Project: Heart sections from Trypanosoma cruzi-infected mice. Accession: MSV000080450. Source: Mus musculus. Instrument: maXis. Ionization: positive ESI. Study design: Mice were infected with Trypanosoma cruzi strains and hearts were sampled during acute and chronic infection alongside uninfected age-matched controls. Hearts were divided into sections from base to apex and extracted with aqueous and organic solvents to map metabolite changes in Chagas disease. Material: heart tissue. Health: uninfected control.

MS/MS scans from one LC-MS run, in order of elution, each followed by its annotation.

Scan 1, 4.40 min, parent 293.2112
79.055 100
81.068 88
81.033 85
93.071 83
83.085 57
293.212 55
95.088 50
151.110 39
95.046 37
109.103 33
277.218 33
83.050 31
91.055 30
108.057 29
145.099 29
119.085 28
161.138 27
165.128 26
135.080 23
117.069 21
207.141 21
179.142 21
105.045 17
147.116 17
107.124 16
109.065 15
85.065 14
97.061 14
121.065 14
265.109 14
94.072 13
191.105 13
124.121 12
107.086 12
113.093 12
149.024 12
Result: The ion is C18H29O3+. (p = 1.00).
Fragment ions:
m/z 79.055 C6H7+
m/z 81.033 C5H5O+
m/z 81.068 C6H9+
m/z 83.050 C5H7O+
m/z 83.085 C6H11+
m/z 85.065 C5H9O+
m/z 91.055 C7H7+
m/z 93.071 C7H9+
m/z 107.086 C8H11+ (C10H18O3 lost)
m/z 109.065 C7H9O+ (C11H20O2 lost)
m/z 117.069 C9H9+ (C9H20O3 lost)
m/z 119.085 C9H11+ (C9H18O3 lost)
m/z 121.065 C8H9O+ (C10H20O2 lost)
m/z 135.080 C9H11O+ (C9H18O2 lost)
m/z 147.116 C11H15+ (C7H14O3 lost)
m/z 165.128 C11H17O+ (C7H12O2 lost)
m/z 179.142 C12H19O+ (C6H10O2 lost)
m/z 191.105 C12H15O2+ (C6H14O lost)
m/z 293.212 C18H29O3+ precursor

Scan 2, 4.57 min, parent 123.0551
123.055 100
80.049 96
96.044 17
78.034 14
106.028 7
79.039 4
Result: C6H6N2O, seen as [M+H]+; assigned to Nicotinamide, NC(=O)c1cccnc1. Class: Pyridines and derivatives. (p = 0.90).
Fragment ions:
m/z 78.034 C5H4N+ (CH3NO lost)
m/z 80.049 C5H6N+ (HNCO lost)
m/z 96.044 C5H6NO+ (HCN lost)
m/z 106.028 C6H4NO+ (NH3 lost)
m/z 123.055 C6H7N2O+ precursor
Chance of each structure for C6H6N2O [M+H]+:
Nicotinamide, NC(=O)c1cccnc1: 0.90
something else: 0.10

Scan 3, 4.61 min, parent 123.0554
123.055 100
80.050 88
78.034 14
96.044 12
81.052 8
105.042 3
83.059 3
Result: C6H6N2O, seen as [M+H]+; assigned to Nicotinamide, NC(=O)c1cccnc1. Class: Pyridines and derivatives. (p = 0.90).
Fragment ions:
m/z 78.034 C5H4N+ (CH3NO lost)
m/z 80.050 C5H6N+ (HNCO lost)
m/z 96.044 C5H6NO+ (HCN lost)
m/z 123.055 C6H7N2O+ precursor
Chance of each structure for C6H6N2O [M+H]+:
Nicotinamide, NC(=O)c1cccnc1: 0.90
something else: 0.10

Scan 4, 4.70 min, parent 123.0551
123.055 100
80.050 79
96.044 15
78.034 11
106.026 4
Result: C6H6N2O, seen as [M+H]+; assigned to Nicotinamide, NC(=O)c1cccnc1. Class: Pyridines and derivatives. (p = 0.90).
Fragment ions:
m/z 78.034 C5H4N+ (CH3NO lost)
m/z 80.050 C5H6N+ (HNCO lost)
m/z 96.044 C5H6NO+ (HCN lost)
m/z 123.055 C6H7N2O+ precursor
Chance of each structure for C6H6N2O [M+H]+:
Nicotinamide, NC(=O)c1cccnc1: 0.90
something else: 0.10

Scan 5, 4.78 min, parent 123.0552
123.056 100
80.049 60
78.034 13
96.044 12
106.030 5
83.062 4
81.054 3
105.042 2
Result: C6H6N2O, seen as [M+H]+; assigned to Nicotinamide, NC(=O)c1cccnc1. Class: Pyridines and derivatives. (p = 0.90).
Fragment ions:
m/z 78.034 C5H4N+ (CH3NO lost)
m/z 80.049 C5H6N+ (HNCO lost)
m/z 96.044 C5H6NO+ (HCN lost)
m/z 106.030 C6H4NO+ (NH3 lost)
m/z 123.056 C6H7N2O+ precursor
Chance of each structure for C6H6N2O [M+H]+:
Nicotinamide, NC(=O)c1cccnc1: 0.90
something else: 0.10

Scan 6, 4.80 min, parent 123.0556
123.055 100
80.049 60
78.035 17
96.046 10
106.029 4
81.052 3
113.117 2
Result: C6H6N2O, seen as [M+H]+; assigned to Nicotinamide, NC(=O)c1cccnc1. Class: Pyridines and derivatives. (p = 0.90).
Fragment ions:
m/z 78.035 C5H4N+ (CH3NO lost)
m/z 80.049 C5H6N+ (HNCO lost)
m/z 106.029 C6H4NO+ (NH3 lost)
m/z 123.055 C6H7N2O+ precursor
Chance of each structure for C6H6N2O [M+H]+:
Nicotinamide, NC(=O)c1cccnc1: 0.90
something else: 0.10

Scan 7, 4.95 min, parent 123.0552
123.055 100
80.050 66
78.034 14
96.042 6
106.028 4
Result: C6H6N2O, seen as [M+H]+; assigned to Nicotinamide, NC(=O)c1cccnc1. Class: Pyridines and derivatives. (p = 0.90).
Fragment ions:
m/z 78.034 C5H4N+ (CH3NO lost)
m/z 80.050 C5H6N+ (HNCO lost)
m/z 106.028 C6H4NO+ (NH3 lost)
m/z 123.055 C6H7N2O+ precursor
Chance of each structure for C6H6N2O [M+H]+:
Nicotinamide, NC(=O)c1cccnc1: 0.90
something else: 0.10

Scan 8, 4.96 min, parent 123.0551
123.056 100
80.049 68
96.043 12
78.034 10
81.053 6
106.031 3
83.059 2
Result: C6H6N2O, seen as [M+H]+; assigned to Nicotinamide, NC(=O)c1cccnc1. Class: Pyridines and derivatives. (p = 0.90).
Fragment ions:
m/z 78.034 C5H4N+ (CH3NO lost)
m/z 80.049 C5H6N+ (HNCO lost)
m/z 96.043 C5H6NO+ (HCN lost)
m/z 123.056 C6H7N2O+ precursor
Chance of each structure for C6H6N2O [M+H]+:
Nicotinamide, NC(=O)c1cccnc1: 0.90
something else: 0.10

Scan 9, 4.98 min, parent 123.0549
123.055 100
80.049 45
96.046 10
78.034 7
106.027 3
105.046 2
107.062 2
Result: C6H6N2O, seen as [M+H]+; assigned to Nicotinamide, NC(=O)c1cccnc1. Class: Pyridines and derivatives. (p = 0.90).
Fragment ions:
m/z 78.034 C5H4N+ (CH3NO lost)
m/z 80.049 C5H6N+ (HNCO lost)
m/z 106.027 C6H4NO+ (NH3 lost)
m/z 123.055 C6H7N2O+ precursor
Chance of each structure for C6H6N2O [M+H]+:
Nicotinamide, NC(=O)c1cccnc1: 0.90
something else: 0.10

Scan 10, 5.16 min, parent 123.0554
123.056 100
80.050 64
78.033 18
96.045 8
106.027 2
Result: C6H6N2O, seen as [M+H]+; assigned to Nicotinamide, NC(=O)c1cccnc1. Class: Pyridines and derivatives. (p = 0.90).
Fragment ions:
m/z 78.033 C5H4N+ (CH3NO lost)
m/z 80.050 C5H6N+ (HNCO lost)
m/z 96.045 C5H6NO+ (HCN lost)
m/z 123.056 C6H7N2O+ precursor
Chance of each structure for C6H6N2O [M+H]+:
Nicotinamide, NC(=O)c1cccnc1: 0.90
something else: 0.10

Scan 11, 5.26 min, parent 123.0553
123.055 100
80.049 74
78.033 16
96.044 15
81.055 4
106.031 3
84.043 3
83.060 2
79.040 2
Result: C6H6N2O, seen as [M+H]+; assigned to Nicotinamide, NC(=O)c1cccnc1. Class: Pyridines and derivatives. (p = 0.90).
Fragment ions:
m/z 78.033 C5H4N+ (CH3NO lost)
m/z 80.049 C5H6N+ (HNCO lost)
m/z 96.044 C5H6NO+ (HCN lost)
m/z 123.055 C6H7N2O+ precursor
Chance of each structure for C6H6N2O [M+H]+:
Nicotinamide, NC(=O)c1cccnc1: 0.90
something else: 0.10

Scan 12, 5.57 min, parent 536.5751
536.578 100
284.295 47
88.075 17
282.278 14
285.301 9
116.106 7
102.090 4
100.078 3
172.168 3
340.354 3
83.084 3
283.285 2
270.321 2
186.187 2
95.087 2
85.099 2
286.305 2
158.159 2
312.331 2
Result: Likely formula C36H73NO ([M+H]+, ion C36H74NO+). Class: Fatty Acyls. (p = 0.95).
Fragment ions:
m/z 88.075 C4H10NO+
m/z 102.090 C5H12NO+
m/z 116.106 C6H14NO+
m/z 172.168 C10H22NO+
m/z 282.278 C18H36NO+
m/z 284.295 C18H38NO+
m/z 340.354 C22H46NO+ (C14H28 lost)
m/z 536.578 C36H74NO+ precursor
Chance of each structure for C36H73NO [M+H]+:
N-octadecyloctadecanamide, CCCCCCCCCCCCCCCCCCNC(=O)CCCCCCCCCCCCCCCCC: 0.51
CCCCCCCCCCCCCCCCCCNC(=O)CCCCCCCCCCCCCCC(C)C (in silico): 0.03
something else: 0.46

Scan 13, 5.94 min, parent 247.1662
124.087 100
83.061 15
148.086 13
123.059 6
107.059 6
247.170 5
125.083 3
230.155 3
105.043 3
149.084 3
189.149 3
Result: Tentative composition C12H19N6+. (p = 0.74).
Fragment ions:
m/z 83.061 C4H7N2+ (C8H12N4 lost)
m/z 107.059 C6H7N2+ (C6H12N4 lost)
m/z 124.087 C6H10N3+ (C6H9N3 lost)
m/z 148.086 C8H10N3+ (C4H9N3 lost)

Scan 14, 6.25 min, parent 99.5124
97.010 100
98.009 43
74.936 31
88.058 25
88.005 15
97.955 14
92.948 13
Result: Unknown.

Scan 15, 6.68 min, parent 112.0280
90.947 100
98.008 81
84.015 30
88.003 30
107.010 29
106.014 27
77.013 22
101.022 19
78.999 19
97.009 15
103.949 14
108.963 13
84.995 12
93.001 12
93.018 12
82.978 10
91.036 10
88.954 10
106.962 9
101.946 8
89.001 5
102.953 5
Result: Unknown.

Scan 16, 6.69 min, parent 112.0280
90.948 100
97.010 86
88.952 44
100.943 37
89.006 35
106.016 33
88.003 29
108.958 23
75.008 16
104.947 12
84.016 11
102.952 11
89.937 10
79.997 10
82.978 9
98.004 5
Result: No confident match or formula.

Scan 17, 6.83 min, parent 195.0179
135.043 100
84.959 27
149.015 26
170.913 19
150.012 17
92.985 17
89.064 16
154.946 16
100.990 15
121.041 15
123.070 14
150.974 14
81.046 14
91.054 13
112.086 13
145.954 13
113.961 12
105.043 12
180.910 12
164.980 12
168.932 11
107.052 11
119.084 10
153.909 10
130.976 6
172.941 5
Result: Not annotated.

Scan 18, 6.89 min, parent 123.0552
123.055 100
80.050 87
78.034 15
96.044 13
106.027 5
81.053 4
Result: The ion is C6H7N2O+. Class: Pyridines and derivatives. (p = 1.00).
Fragment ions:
m/z 78.034 C5H4N+ (CH3NO lost)
m/z 80.050 C5H6N+ (HNCO lost)
m/z 96.044 C5H6NO+ (HCN lost)
m/z 123.055 C6H7N2O+ precursor

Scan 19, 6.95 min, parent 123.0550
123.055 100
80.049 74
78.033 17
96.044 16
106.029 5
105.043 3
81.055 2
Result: The ion is C6H7N2O+. Class: Pyridines and derivatives. (p = 1.00).
Fragment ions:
m/z 78.033 C5H4N+ (CH3NO lost)
m/z 80.049 C5H6N+ (HNCO lost)
m/z 96.044 C5H6NO+ (HCN lost)
m/z 106.029 C6H4NO+ (NH3 lost)
m/z 123.055 C6H7N2O+ precursor

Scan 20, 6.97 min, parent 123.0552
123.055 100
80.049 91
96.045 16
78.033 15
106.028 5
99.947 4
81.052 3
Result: The ion is C6H7N2O+. Class: Pyridines and derivatives. (p = 1.00).
Fragment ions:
m/z 78.033 C5H4N+ (CH3NO lost)
m/z 80.049 C5H6N+ (HNCO lost)
m/z 96.045 C5H6NO+ (HCN lost)
m/z 106.028 C6H4NO+ (NH3 lost)
m/z 123.055 C6H7N2O+ precursor
